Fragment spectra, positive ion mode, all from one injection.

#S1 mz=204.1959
60.0453 4 C2H6NO+
72.0816 4
81.0706 4 C6H9+
86.0971 29 C5H12N+
142.1592 100 C9H20N+
186.1853 8 C11H24NO+
204.1960 22 C11H26NO2+ precursor
ID: Ion C11H26NO2+, likely [M+H]+ of C11H25NO2; structure open. Estimated probability 0.71. Collision energy 27.5.

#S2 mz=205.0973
118.0655 35 C8H8N+ from *c1c[nH]c2ccccc12
132.0809 11 C9H10N+ from *Cc1c[nH]c2ccccc12
142.0654 4 C10H8N+
143.0729 5
144.0809 19 C10H10N+
146.0601 93 C9H8NO+
159.0919 11 C10H11N2+ tryptophan immonium
170.0602 7 C11H8NO+
188.0707 100 C11H10NO2+
ID: Level 2: Tryptophan | C11H12N2O2 | [M+H]+ | NC(Cc1c[nH]c2ccccc12)C(=O)O. Class: Organoheterocyclic compounds > Indoles and derivatives. Collision energy 27.5.

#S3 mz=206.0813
91.0549 5 C7H7+
103.0547 12 C8H7+
118.0655 17 C8H8N+
120.0811 100 C8H10N+
146.0601 14 C9H8NO+
188.0707 12 C11H10NO2+
206.0814 9 C11H12NO3+ precursor
ID: Ion formula C11H12NO3+; adduct and structure open. Estimated probability 1.00. Collision energy 27.5.
Possible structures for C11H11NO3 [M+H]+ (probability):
3-(2,3-dihydroindol-1-yl)-3-oxopropanoic acid, O=C(O)CC(=O)N1CCc2ccccc21 0.12
O=C(O)CC(=O)NC=Cc1ccccc1 (in silico) 0.03
not listed 0.85

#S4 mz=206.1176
61.0293 2 C2H5O2+
84.0815 8 C5H10N+
128.0621 1
142.0350 1
143.0856 3 C11H11+
159.0805 2 C11H11O+
160.0520 2
160.1121 2 C11H14N+
161.0598 3 C10H9O2+
162.0550 4 C9H8NO2+
164.0708 6 C9H10NO2+
171.0808 3 C12H11O+
176.0707 2 C10H10NO2+
177.0785 40 C10H11NO2+•
178.0499 4
188.1075 3 C12H14NO+
189.0912 2 C12H13O2+
206.1177 100 C12H16NO2+ precursor
ID: Ion formula C12H16NO2+; adduct and structure open. Estimated probability 0.92. Collision energy 27.5.
Possible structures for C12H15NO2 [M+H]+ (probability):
CCCC1=NCCc2cc(O)c(O)cc21 (in silico) 0.12
not listed 0.88

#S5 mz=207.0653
65.0394 6 C5H5+
79.0550 3
88.0398 4
89.0389 5 C7H5+
91.0548 90 C7H7+
105.0703 4
107.0495 3
118.0416 6
119.0495 86 C8H7O+
119.0858 3
132.0208 8
133.0649 6 C9H9O+
135.0439 4
136.0521 4
146.0361 7
147.0442 74 C9H7O2+
147.1168 3
149.0233 10 C8H5O3+
151.0753 5 C9H11O2+
157.0399 7
161.0600 13 C10H9O2+
164.0471 7
174.0314 4
175.0392 100 C10H7O3+
176.0833 40
178.0778 41
179.0707 8 C10H11O3+
179.0854 62
189.1277 3
192.0419 14 C10H8O4+•
192.0781 5
207.0650 54 C11H11O4+ precursor
ID: Ion formula C11H11O4+; adduct and structure open. Estimated probability 1.00. Collision energy 27.5.

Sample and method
Study organism: Erythrina variegata
Mass spectrometer: Q Exactive
Study: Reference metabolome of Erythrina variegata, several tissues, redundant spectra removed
